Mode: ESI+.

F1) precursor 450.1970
{"productMz": [86.060, 120.081, 143.081, 171.076, 177.102, 246.108], "I": [65, 13, 13, 25, 11, 100], "label": ["C4H8NO+", "C8H10N+", "C6H11N2O2+", "C7H11N2O3+", "C10H13N2O+", "C9H16N3O5+"]}
Result: The ion is C20H28N5O7+. Estimated probability 0.95. Observed at 1.3 min.

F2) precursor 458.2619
{"productMz": [86.060, 86.096, 127.086, 155.081, 157.097, 189.087, 215.139, 272.160], "I": [26, 29, 5, 5, 4, 100, 5, 5], "label": ["C4H8NO+", "C5H12N+", "C6H11N2O+", "C7H11N2O2+", "", "C7H13N2O4+", "C10H19N2O3+", "C12H22N3O4+"]}
Result: Ion C20H36N5O7+, likely [M+H]+ of C20H35N5O7; structure open. Class: Carboxylic acids and derivatives. Estimated probability 0.97. Observed at 1.7 min.

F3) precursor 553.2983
{"productMz": [86.060, 127.087, 143.081, 155.082, 171.077, 183.150, 211.108, 228.098, 229.155, 250.118, 268.129, 286.176, 325.151, 399.224, 496.276, 535.290, 553.299], "I": [12, 100, 3, 54, 9, 3, 3, 4, 46, 9, 10, 3, 13, 20, 8, 5, 48], "label": ["C4H8NO+", "C6H11N2O+", "", "C7H11N2O2+", "C7H11N2O3+", "", "", "C9H14N3O4+", "C11H21N2O3+", "C12H16N3O3+", "C12H18N3O4+", "", "C14H21N4O5+", "C18H31N4O6+", "C23H38N5O7+ loss of C2H3NO", "C25H39N6O7+ loss of H2O", "precursor"]}
Result: Ion C25H41N6O8+, likely [M+H]+ of C25H40N6O8; structure open. Class: Polypeptides. Estimated probability 1.00. Observed at 1.8 min.
Chance of each structure for C25H40N6O8 [M+H]+: CCC(C)C(NC(=O)C1CCCN1C(=O)CNC(=O)C1CC(O)CN1C(=O)C1CCCN1C(=O)CN)C(=O)O (in silico) 0.09; CC(C)CC(NC(=O)C1CCCN1C(=O)CNC(=O)C1CC(O)CN1C(=O)C1CCCN1C(=O)CN)C(=O)O (in silico) 0.03; something else 0.88

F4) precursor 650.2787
{"productMz": [86.060, 120.081, 143.082, 171.076, 177.102, 183.076, 187.071, 188.103, 189.087, 201.087, 230.114, 240.098, 258.108, 276.119, 428.178, 434.204, 446.188, 462.198], "I": [46, 12, 13, 44, 10, 4, 4, 8, 100, 6, 6, 9, 59, 12, 8, 11, 43, 16], "label": ["C4H8NO+", "C8H10N+", "C6H11N2O2+", "C7H11N2O3+", "C10H13N2O+", "C8H11N2O3+", "C7H11N2O4+", "C7H14N3O3+", "C7H13N2O4+", "C8H13N2O4+", "C9H16N3O4+", "C10H14N3O4+", "C10H16N3O5+", "C10H18N3O6+", "C17H26N5O8+", "C20H28N5O6+", "C17H28N5O9+", ""]}
Result: Ion C28H40N7O11+, likely [M+H]+ of C28H39N7O11; structure open. Class: Carboxylic acids and derivatives. Estimated probability 0.96. Observed at 1.5 min.

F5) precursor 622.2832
{"productMz": [86.060, 127.087, 155.081, 165.102, 171.077, 183.077, 187.108, 211.107, 244.129, 266.113, 268.129, 333.155, 357.177, 379.161, 408.187, 436.181, 454.229, 622.281], "I": [5, 5, 6, 39, 7, 5, 100, 9, 7, 22, 7, 26, 28, 22, 30, 28, 45, 38], "label": ["C4H8NO+", "C6H11N2O+", "C7H11N2O2+", "C9H13N2O+", "C7H11N2O3+", "C8H11N2O3+", "C8H15N2O3+", "C10H15N2O3+", "C10H18N3O4+", "C12H16N3O4+", "C12H18N3O4+", "", "", "", "", "C19H26N5O7+", "C20H32N5O7+", "precursor"]}
Result: Ion C27H40N7O10+, likely [M+H]+ of C27H39N7O10; structure open. Class: Polypeptides. Estimated probability 0.95. Observed at 1.5 min.
Chance of each structure for C27H39N7O10 [M+H]+: CC(NC(=O)C1CCCN1C(=O)CNC(=O)C1CC(O)CN1C(=O)C1CCCN1C(=O)CNC(=O)C1CCC(=O)N1)C(=O)O (in silico) 0.15; something else 0.85

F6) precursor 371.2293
{"productMz": [127.087, 129.102, 155.082, 157.097, 169.133, 215.139, 240.134, 254.150, 272.160, 371.229], "I": [19, 9, 19, 4, 6, 100, 4, 4, 22, 8], "label": ["C6H11N2O+", "C6H13N2O+", "C7H11N2O2+", "", "C9H17N2O+", "C10H19N2O3+", "", "", "C12H22N3O4+ loss of C5H9NO", "precursor"]}
Result: Ion C17H31N4O5+, likely [M+H]+ of C17H30N4O5; structure open. Class: Polypeptides. Estimated probability 1.00. Observed at 1.6 min.
Chance of each structure for C17H30N4O5 [M+H]+: CC(C)C(N)C(=O)NCC(=O)N1CCCC1C(=O)NC(C(=O)O)C(C)C (in silico) 0.22; something else 0.78

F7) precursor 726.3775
{"productMz": [86.096, 127.087, 141.102, 155.081, 157.133, 169.097, 181.097, 224.103, 226.119, 242.114, 244.129, 295.140, 301.150, 352.162, 483.256, 485.235, 542.257, 726.378], "I": [21, 78, 24, 84, 23, 46, 17, 51, 32, 35, 100, 15, 34, 16, 20, 50, 94, 100], "label": ["C5H12N+", "C6H11N2O+", "C7H13N2O+", "C7H11N2O2+", "C8H17N2O+", "C8H13N2O2+", "C9H13N2O2+", "C10H14N3O3+", "C10H16N3O3+", "C10H16N3O4+", "C10H18N3O4+", "", "", "", "", "C20H33N6O8+", "C22H36N7O9+", "precursor"]}
Result: Ion C31H52N9O11+, likely [M+H]+ of C31H51N9O11; structure open. Estimated probability 0.94. Observed at 1.8 min.

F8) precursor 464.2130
{"productMz": [86.060, 120.081, 143.082, 147.076, 171.076, 177.102, 260.124], "I": [61, 12, 18, 5, 31, 11, 100], "label": ["C4H8NO+", "C8H10N+", "C6H11N2O2+", "C5H11N2O3+", "C7H11N2O3+", "C10H13N2O+", "C10H18N3O5+"]}
Result: Ion C21H30N5O7+, likely [M+H]+ of C21H29N5O7; structure open. Class: Carboxylic acids and derivatives. Estimated probability 0.99. Observed at 1.8 min.
Chance of each structure for C21H29N5O7 [M+H]+: CC(NC(=O)CNC(=O)C1CC(O)CN1C(=O)C(Cc1ccccc1)NC(=O)CN)C(=O)O (in silico) 0.22; something else 0.78

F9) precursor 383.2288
{"productMz": [86.097, 127.087, 155.081, 183.149, 229.155, 252.134, 270.145, 286.176, 337.223, 383.229], "I": [4, 31, 42, 7, 100, 5, 4, 27, 5, 33], "label": ["", "C6H11N2O+", "C7H11N2O2+", "C10H19N2O+", "C11H21N2O3+", "C12H18N3O3+", "C12H20N3O4+", "C13H24N3O4+ loss of C5H7NO", "C17H29N4O3+ loss of CH2O2", "precursor"]}
Result: Ion C18H31N4O5+, likely [M+H]+ of C18H30N4O5; structure open. Class: Polypeptides. Estimated probability 1.00. Observed at 1.8 min.
Chance of each structure for C18H30N4O5 [M+H]+: CCC(C)C(NC(=O)C1CCCN1C(=O)CNC(=O)C1CCCN1)C(=O)O (in silico) 0.09; CC(C)CC(NC(=O)C1CCCN1C(=O)CNC(=O)C1CCCN1)C(=O)O (in silico) 0.05; something else 0.86

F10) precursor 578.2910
{"productMz": [127.087, 155.082, 173.092, 187.108, 217.118, 250.152, 270.145, 307.174, 335.171, 353.180, 357.178, 358.180, 432.222, 450.232, 498.234, 533.269, 561.264, 578.291], "I": [4, 3, 2, 3, 3, 5, 4, 3, 2, 12, 1, 2, 2, 33, 1, 18, 7, 100], "label": ["C6H11N2O+", "C7H11N2O2+", "C7H13N2O3+", "C8H15N2O3+", "C9H17N2O4+", "C11H21N3NaO2+", "", "", "", "C14H26N4NaO5+", "", "C11H25N7NaO5+", "", "", "", "C23H38N6NaO7+ loss of CH3NO", "C24H38N6NaO8+ loss of NH3", "precursor"]}
Result: Ion C24H41N7NaO8+, likely [M+Na]+ of C24H41N7O8; structure open. Class: Polypeptides. Estimated probability 0.99. Observed at 1.4 min.

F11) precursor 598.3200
{"productMz": [86.060, 86.097, 127.087, 143.081, 155.082, 171.076, 171.113, 187.108, 244.129, 268.129, 357.177, 412.220, 428.215, 598.320], "I": [11, 9, 9, 7, 13, 19, 12, 100, 16, 4, 81, 3, 5, 19], "label": ["C4H8NO+", "C5H12N+", "C6H11N2O+", "C6H11N2O2+", "C7H11N2O2+", "C7H11N2O3+", "C8H15N2O2+", "C8H15N2O3+", "C10H18N3O4+", "C12H18N3O4+", "C15H25N4O6+", "", "C18H30N5O7+", "precursor"]}
Result: Ion C26H44N7O9+, likely [M+H]+ of C26H43N7O9; structure open. Class: Polypeptides. Estimated probability 0.91. Observed at 1.4 min.

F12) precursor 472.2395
{"productMz": [86.096, 127.087, 143.118, 148.060, 155.081, 205.082, 302.134], "I": [5, 8, 8, 4, 30, 10, 100], "label": ["C5H12N+", "C6H11N2O+", "C7H15N2O+", "", "C7H11N2O2+", "C7H13N2O5+", "C12H20N3O6+"]}
Result: Ion C20H34N5O8+, likely [M+H]+ of C20H33N5O8; structure open. Class: Polypeptides. Estimated probability 0.99. Observed at 1.7 min.
Chance of each structure for C20H33N5O8 [M+H]+: CCC(C)C(NC(=O)CN)C(=O)N1CCCC1C(=O)NCC(=O)NC(CCC(=O)O)C(=O)O (in silico) 0.05; CC(C)CC(NC(=O)CN)C(=O)N1CCCC1C(=O)NCC(=O)NC(CCC(=O)O)C(=O)O (in silico) 0.05; something else 0.90

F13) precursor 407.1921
{"productMz": [86.060, 120.081, 143.081, 147.076, 171.076, 233.128, 260.124, 261.123, 407.192], "I": [77, 38, 17, 10, 32, 17, 100, 20, 32], "label": ["C4H8NO+", "C8H10N+", "C6H11N2O2+", "C5H11N2O3+", "C7H11N2O3+", "C13H17N2O2+", "C10H18N3O5+", "C14H17N2O3+", "precursor"]}
Result: Ion C19H27N4O6+, likely [M+H]+ of C19H26N4O6; structure open. Class: Carboxylic acids and derivatives. Estimated probability 1.00. Observed at 1.6 min.
Chance of each structure for C19H26N4O6 [M+H]+: CC(NC(=O)CNC(=O)C1CC(O)CN1C(=O)C(N)Cc1ccccc1)C(=O)O (in silico) 0.20; something else 0.80

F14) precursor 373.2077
{"productMz": [86.060, 86.097, 132.066, 132.102, 143.082, 143.118, 157.097, 171.076, 185.092, 189.123, 197.128, 242.114, 242.150, 245.150, 260.125, 302.171, 312.156, 373.208], "I": [93, 100, 78, 8, 20, 10, 38, 41, 35, 17, 5, 7, 9, 4, 4, 87, 4, 42], "label": ["C4H8NO+", "C5H12N+", "C5H10NO3+", "C6H14NO2+", "C6H11N2O2+", "C7H15N2O+", "C7H13N2O2+", "C7H11N2O3+", "C8H13N2O3+", "C8H17N2O3+", "C10H17N2O2+", "C10H16N3O4+", "C11H20N3O3+", "", "", "C13H24N3O5+ loss of C3H5NO", "", "precursor"]}
Result: Ion C16H29N4O6+, likely [M+H]+ of C16H28N4O6; structure open. Estimated probability 0.94. Observed at 1.3 min.
Chance of each structure for C16H28N4O6 [M+H]+: CC(C)CC(NC(=O)CNC(=O)C(C)N)C(=O)N1CC(O)CC1C(=O)O (in silico) 0.18; something else 0.82

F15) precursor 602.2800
{"productMz": [86.060, 86.097, 143.082, 143.118, 171.076, 187.071, 188.103, 191.066, 214.119, 242.114, 262.103, 299.135, 357.141, 384.225, 412.219, 414.163, 432.172], "I": [34, 4, 25, 7, 71, 8, 4, 22, 8, 46, 8, 3, 28, 8, 7, 5, 100], "label": ["C4H8NO+", "", "C6H11N2O2+", "C7H15N2O+", "C7H11N2O3+", "C7H11N2O4+", "", "C6H11N2O5+", "C9H16N3O3+", "C10H16N3O4+", "C9H16N3O6+", "", "", "C17H30N5O5+", "", "C16H24N5O8+", "C16H26N5O9+"]}
Result: Ion C24H40N7O11+, likely [M+H]+ of C24H39N7O11; structure open. Estimated probability 0.99. Observed at 1.2 min.

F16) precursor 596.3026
{"productMz": [86.060, 127.087, 129.102, 155.081, 171.077, 173.092, 189.087, 252.134, 268.129, 270.144, 286.139, 343.161, 440.214], "I": [7, 20, 5, 50, 10, 10, 52, 9, 5, 21, 100, 11, 92], "label": ["C4H8NO+", "C6H11N2O+", "C6H13N2O+", "C7H11N2O2+", "C7H11N2O3+", "C7H13N2O3+", "C7H13N2O4+", "C12H18N3O3+", "C12H18N3O4+", "C12H20N3O4+", "C12H20N3O5+", "C14H23N4O6+", "C19H30N5O7+"]}
Result: Ion C26H42N7O9+, likely [M+H]+ of C26H41N7O9; structure open. Class: Polypeptides. Estimated probability 0.98. Observed at 1.5 min.
Chance of each structure for C26H41N7O9 [M+H]+: CC(C)C(NC(=O)CN)C(=O)N1CCCC1C(=O)NCC(=O)N1CCCC1C(=O)N1CC(O)CC1C(=O)NCC(=O)O (in silico) 0.16; something else 0.84

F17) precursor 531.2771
{"productMz": [86.060, 86.096, 90.055, 143.081, 143.118, 159.076, 171.076, 173.092, 191.102, 226.119, 228.098, 230.113, 248.124, 254.113, 272.124, 343.161, 361.172, 442.229], "I": [39, 7, 4, 23, 12, 13, 50, 42, 25, 6, 6, 22, 4, 6, 36, 57, 100, 4], "label": ["C4H8NO+", "C5H12N+", "", "C6H11N2O2+", "C7H15N2O+", "C6H11N2O3+", "C7H11N2O3+", "C7H13N2O3+", "C7H15N2O4+", "C10H16N3O3+", "C9H14N3O4+", "C9H16N3O4+", "C9H18N3O5+", "C11H16N3O4+", "C11H18N3O5+", "C14H23N4O6+", "C14H25N4O7+", "C19H32N5O7+ loss of C3H7NO2"]}
Result: Ion C22H39N6O9+, likely [M+H]+ of C22H38N6O9; structure open. Class: Carboxylic acids and derivatives. Estimated probability 0.97. Observed at 1.4 min.

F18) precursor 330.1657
{"productMz": [84.044, 86.096, 88.039, 106.050, 120.081, 129.066, 141.066, 197.128, 225.123, 312.155], "I": [20, 54, 10, 100, 4, 8, 7, 63, 11, 12], "label": ["C4H6NO+", "C5H12N+", "C3H6NO2+", "C3H8NO3+", "", "C5H9N2O2+", "C6H9N2O2+", "C10H17N2O2+", "C11H17N2O3+", "C14H22N3O5+ loss of H2O"]}
Result: The ion is C14H24N3O6+. Class: Carboxylic acids and derivatives. Estimated probability 1.00. Observed at 1.4 min.
Chance of each structure: Glu-Leu-Ser, CC(C)CC(NC(=O)C(N)CCC(=O)O)C(=O)NC(CO)C(=O)O as [M+H-H2O]+ 0.12; CC(C)CC(NC(=O)C1CCC(=O)N1)C(=O)NC(CO)C(=O)O as [M+H]+ (in silico) 0.07; Glu-Ile-Ser, CCC(C)C(NC(=O)C(N)CCC(=O)O)C(=O)NC(CO)C(=O)O as [M+H-H2O]+ 0.04; something else 0.77

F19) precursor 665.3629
{"productMz": [127.087, 141.102, 155.081, 165.066, 169.097, 169.134, 187.108, 226.119, 244.129, 254.150, 323.207, 351.203, 394.245, 422.240, 440.250, 479.263, 497.272, 665.363], "I": [34, 21, 67, 10, 10, 36, 32, 9, 29, 10, 20, 15, 14, 16, 12, 16, 20, 100], "label": ["C6H11N2O+", "C7H13N2O+", "C7H11N2O2+", "C8H9N2O2+", "C8H13N2O2+", "C9H17N2O+", "C8H15N2O3+", "C10H16N3O3+", "C10H18N3O4+", "C12H20N3O3+", "", "", "", "", "C20H34N5O6+", "", "C22H37N6O7+", "precursor"]}
Result: Ion C30H49N8O9+, likely [M+H]+ of C30H48N8O9; structure open. Estimated probability 0.91. Observed at 1.8 min.
Chance of each structure for C30H48N8O9 [M+H]+: CC(N)C(=O)N1CCCC1C(=O)NCC(=O)N1CCCC1C(=O)NC(C(=O)NCC(=O)N1CCCC1C(=O)NC(C)C(=O)O)C(C)C (in silico) 0.22; something else 0.78

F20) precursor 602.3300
{"productMz": [84.081, 86.060, 120.081, 127.086, 129.102, 130.086, 147.113, 155.081, 171.076, 177.102, 226.155, 244.166, 301.187, 302.172, 305.158, 398.240, 446.201, 545.265], "I": [16, 9, 14, 24, 31, 9, 23, 38, 8, 16, 23, 64, 42, 11, 9, 100, 8, 9], "label": ["C5H10N+", "C4H8NO+", "C8H10N+", "C6H11N2O+", "C6H13N2O+", "C6H12NO2+", "C6H15N2O2+", "C7H11N2O2+", "C7H11N2O3+", "C10H13N2O+", "C11H20N3O2+", "C11H22N3O3+", "C13H25N4O4+", "", "C10H21N6O5+", "C18H32N5O5+", "", ""]}
Result: Ion C29H44N7O7+, likely [M+H]+ of C29H43N7O7; structure open. Estimated probability 0.94. Observed at 1.7 min.
Chance of each structure for C29H43N7O7 [M+H]+: NCCCCC(NC(=O)C1CCCN1C(=O)CNC(=O)C1CCCN1C(=O)C(Cc1ccccc1)NC(=O)CN)C(=O)O (in silico) 0.22; something else 0.78

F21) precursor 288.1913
{"productMz": [86.097, 118.086, 129.102, 132.102, 143.118, 157.097, 171.113, 175.108, 189.123], "I": [76, 15, 33, 8, 100, 12, 29, 6, 8], "label": ["C5H12N+", "C5H12NO2+", "C6H13N2O+", "C6H14NO2+", "C7H15N2O+", "C7H13N2O2+", "C8H15N2O2+", "C7H15N2O3+", "C8H17N2O3+ loss of C5H9NO"]}
Result: Ion C13H26N3O4+, likely [M+H]+ of C13H25N3O4; structure open. Estimated probability 0.99. Observed at 1.8 min.
Chance of each structure for C13H25N3O4 [M+H]+: Gly-Ile-Val, CCC(C)C(NC(=O)CN)C(=O)NC(C(=O)O)C(C)C 0.23; Gly-Leu-Val, CC(C)CC(NC(=O)CN)C(=O)NC(C(=O)O)C(C)C 0.07; something else 0.70

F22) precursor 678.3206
{"productMz": [86.060, 112.087, 115.087, 116.071, 120.081, 143.081, 158.093, 171.077, 175.119, 177.102, 187.071, 271.140, 300.118, 317.146, 440.178, 457.204, 474.231, 678.321], "I": [21, 3, 5, 8, 16, 8, 8, 21, 19, 12, 4, 2, 9, 4, 3, 18, 4, 100], "label": ["C4H8NO+", "C5H10N3+", "C5H11N2O+", "C5H10NO2+", "C8H10N+", "C6H11N2O2+", "C6H12N3O2+", "C7H11N2O3+", "C6H15N4O2+", "C10H13N2O+", "C7H11N2O4+", "", "C12H18N3O6+", "", "", "C18H29N6O8+", "C18H32N7O8+", "precursor"]}
Result: Ion C29H44N9O10+, likely [M+H]+ of C29H43N9O10; structure open. Class: Carboxylic acids and derivatives. Estimated probability 0.99. Observed at 1.4 min.
Chance of each structure for C29H43N9O10 [M+H]+: NCC(=O)NC(Cc1ccccc1)C(=O)N1CC(O)CC1C(=O)NCC(=O)NC(CCC(=O)O)C(=O)NC(CCCN=C(N)N)C(=O)O 0.16; something else 0.84

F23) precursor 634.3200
{"productMz": [86.060, 100.076, 120.081, 127.086, 128.070, 143.081, 145.097, 155.082, 163.108, 171.076, 177.102, 242.150, 260.160, 299.172, 317.181, 412.219, 430.230, 634.322], "I": [38, 11, 17, 15, 10, 12, 39, 21, 22, 38, 24, 52, 51, 8, 16, 19, 100, 74], "label": ["C4H8NO+", "C5H10NO+", "C8H10N+", "C6H11N2O+", "C6H10NO2+", "C6H11N2O2+", "C6H13N2O2+", "C7H11N2O2+", "C6H15N2O3+", "C7H11N2O3+", "C10H13N2O+", "C11H20N3O3+", "C11H22N3O4+", "C13H23N4O4+", "", "C18H30N5O6+", "C18H32N5O7+", "precursor"]}
Result: Ion C29H44N7O9+, likely [M+H]+ of C29H43N7O9; structure open. Class: Carboxylic acids and derivatives. Estimated probability 0.92. Observed at 1.3 min.

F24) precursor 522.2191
{"productMz": [86.060, 120.081, 143.081, 148.060, 171.076, 177.102, 187.071, 205.082, 300.118, 318.129], "I": [68, 12, 25, 6, 40, 11, 3, 14, 4, 100], "label": ["C4H8NO+", "C8H10N+", "C6H11N2O2+", "C5H10NO4+", "C7H11N2O3+", "C10H13N2O+", "", "C7H13N2O5+", "", "C12H20N3O7+"]}
Result: Ion C23H32N5O9+, likely [M+H]+ of C23H31N5O9; structure open. Class: Carboxylic acids and derivatives. Estimated probability 0.99. Observed at 1.7 min.
Chance of each structure for C23H31N5O9 [M+H]+: NCC(=O)NC(Cc1ccccc1)C(=O)N1CC(O)CC1C(=O)NCC(=O)NC(CCC(=O)O)C(=O)O (in silico) 0.20; something else 0.80

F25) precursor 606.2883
{"productMz": [127.087, 155.082, 183.076, 187.108, 238.118, 244.129, 252.134, 266.113, 335.171, 341.182, 363.167, 392.192, 402.179, 420.187, 438.235, 513.244, 588.279, 606.286], "I": [10, 15, 12, 100, 5, 11, 11, 81, 28, 26, 22, 31, 6, 39, 48, 8, 5, 35], "label": ["C6H11N2O+", "C7H11N2O2+", "C8H11N2O3+", "C8H15N2O3+", "C11H16N3O3+", "C10H18N3O4+", "C12H18N3O3+", "C12H16N3O4+", "", "", "", "", "", "C19H26N5O6+", "C20H32N5O6+", "C25H33N6O6+ loss of C2H7NO3", "C27H38N7O8+ loss of H2O", "precursor"]}
Result: Ion C27H40N7O9+, likely [M+H]+ of C27H39N7O9; structure open. Class: Polypeptides. Estimated probability 0.98. Observed at 1.7 min.
Chance of each structure for C27H39N7O9 [M+H]+: CC(NC(=O)C1CCCN1C(=O)CNC(=O)C1CCCN1C(=O)C1CCCN1C(=O)CNC(=O)C1CCC(=O)N1)C(=O)O (in silico) 0.22; something else 0.78

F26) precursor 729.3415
{"productMz": [86.060, 127.087, 143.082, 155.081, 171.076, 171.112, 195.149, 199.107, 238.118, 256.129, 318.130, 351.166, 373.208, 384.224, 412.220, 525.271, 543.277, 729.339], "I": [27, 12, 12, 9, 35, 17, 10, 17, 9, 9, 20, 12, 24, 10, 9, 8, 100, 16], "label": ["C4H8NO+", "C6H11N2O+", "C6H11N2O2+", "C7H11N2O2+", "C7H11N2O3+", "C8H15N2O2+", "C11H19N2O+", "C9H15N2O3+", "C11H16N3O3+", "C11H18N3O4+", "C12H20N3O7+", "", "", "", "", "", "", "precursor"]}
Result: Ion C30H49N8O13+, likely [M+H]+ of C30H48N8O13; structure open. Estimated probability 0.91. Observed at 1.7 min.

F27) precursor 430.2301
{"productMz": [86.060, 86.096, 143.082, 143.118, 147.076, 171.076, 260.124], "I": [57, 6, 17, 10, 5, 31, 100], "label": ["C4H8NO+", "C5H12N+", "C6H11N2O2+", "C7H15N2O+", "C5H11N2O3+", "C7H11N2O3+", "C10H18N3O5+"]}
Result: Ion C18H32N5O7+, likely [M+H]+ of C18H31N5O7; structure open. Estimated probability 1.00. Observed at 1.4 min.
Chance of each structure for C18H31N5O7 [M+H]+: CC(C)CC(NC(=O)CN)C(=O)N1CC(O)CC1C(=O)NCC(=O)NC(C)C(=O)O (in silico) 0.08; CCC(C)C(NC(=O)CN)C(=O)N1CC(O)CC1C(=O)NCC(=O)NC(C)C(=O)O (in silico) 0.03; something else 0.89

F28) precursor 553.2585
{"productMz": [101.071, 324.153, 335.169, 381.175, 383.153, 392.190, 420.223, 436.216, 438.196, 464.213, 482.222, 509.233, 535.247, 553.259], "I": [1, 2, 4, 29, 2, 2, 8, 6, 11, 3, 35, 4, 1, 100], "label": ["", "C13H23N3NaO5+", "", "", "", "", "", "C18H31N5NaO6+", "C17H29N5NaO7+", "", "C19H33N5NaO8+ loss of C3H5NO", "", "", "precursor"]}
Result: Ion C22H38N6NaO9+, likely [M+Na]+ of C22H38N6O9; structure open. Estimated probability 0.95. Observed at 1.4 min.

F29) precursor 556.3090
{"productMz": [101.071, 127.087, 129.102, 130.050, 147.076, 155.081, 157.097, 227.103, 244.129, 284.124, 301.150, 400.219, 556.311], "I": [6, 30, 16, 8, 30, 29, 9, 7, 100, 3, 50, 21, 8], "label": ["C4H9N2O+", "C6H11N2O+", "C6H13N2O+", "C5H8NO3+", "C5H11N2O3+", "C7H11N2O2+", "C7H13N2O2+", "C10H15N2O4+", "C10H18N3O4+", "", "C12H21N4O5+", "C17H30N5O6+", "precursor"]}
Result: Ion C24H42N7O8+, likely [M+H]+ of C24H41N7O8; structure open. Estimated probability 0.97. Observed at 1.3 min.

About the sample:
Source: Pseudomonas chlororaphis and Bacillus amyloliquefaciens
Instrument: Q Exactive
Medium: King's B agar
Genotype: wild type
Treatment: co-culture with wild-type Bacillus
Strain: PCL1606
Time: 24 h
Dataset: PCL1606-amyloliquefaciens defin
Tags: bacterial interactions
MassIVE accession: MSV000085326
